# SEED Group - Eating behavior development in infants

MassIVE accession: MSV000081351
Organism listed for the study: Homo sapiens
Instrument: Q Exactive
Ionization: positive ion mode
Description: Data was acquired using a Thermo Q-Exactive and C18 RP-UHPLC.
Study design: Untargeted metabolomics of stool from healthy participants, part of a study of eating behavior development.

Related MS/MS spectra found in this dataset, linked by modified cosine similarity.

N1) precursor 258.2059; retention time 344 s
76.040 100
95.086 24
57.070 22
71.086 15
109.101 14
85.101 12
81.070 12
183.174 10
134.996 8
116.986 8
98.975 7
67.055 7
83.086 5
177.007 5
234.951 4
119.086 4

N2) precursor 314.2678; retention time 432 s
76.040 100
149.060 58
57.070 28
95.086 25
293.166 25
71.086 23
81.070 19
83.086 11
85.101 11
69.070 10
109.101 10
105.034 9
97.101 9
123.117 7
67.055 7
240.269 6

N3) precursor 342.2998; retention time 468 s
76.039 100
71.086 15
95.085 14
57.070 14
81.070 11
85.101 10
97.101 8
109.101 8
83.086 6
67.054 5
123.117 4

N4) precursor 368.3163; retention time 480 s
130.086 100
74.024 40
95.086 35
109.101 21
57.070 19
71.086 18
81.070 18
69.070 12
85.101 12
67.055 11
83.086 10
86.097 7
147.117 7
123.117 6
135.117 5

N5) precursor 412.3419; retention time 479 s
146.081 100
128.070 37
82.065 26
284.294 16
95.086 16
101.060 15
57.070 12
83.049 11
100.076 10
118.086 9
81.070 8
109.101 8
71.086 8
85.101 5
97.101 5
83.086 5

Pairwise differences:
N3 - N1: 84.094 (+C6H12)
N2 - N1: 56.062 (+C4H8)
N5 - N3: 70.042 (+C4H6O)
N4 - N2: 54.049 (+C4H6)

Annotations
N1: C14H27NO3, [M+H]+: N-Lauroylglycine or an isomer (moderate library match). CCCCCCCCCCCC(=O)NCC(=O)O The spectrum does not place double bonds or branches.
N3: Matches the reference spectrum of N-Stearoylglycine. Formula C20H39NO3, ion [M+H]+, structure O=C(O)CNC(=O)CCCCCCCCCCCCCCCCC. Chain, branch and double-bond positions are not determined.
N2: Tentative: N-palmitoylglycine (C18H35NO3, [M+H]+), CCCCCCCCCCCCCCCC(=O)NCC(=O)O, or a close isomer. Chain isomers are possible. Class: Organic acids and derivatives > Carboxylic acids and derivatives.
N5: Composition C24H46NO4+; not identified further.
N4: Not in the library, but it fragments like C16-HSL (CCCCCCCCCCCCCCCC(=O)NC1CCOC1=O) offset by +28.0313 = +C2H4. 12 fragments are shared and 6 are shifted. That gives C22H41NO3 ([M+H]+). The scaffold is a hypothesis.
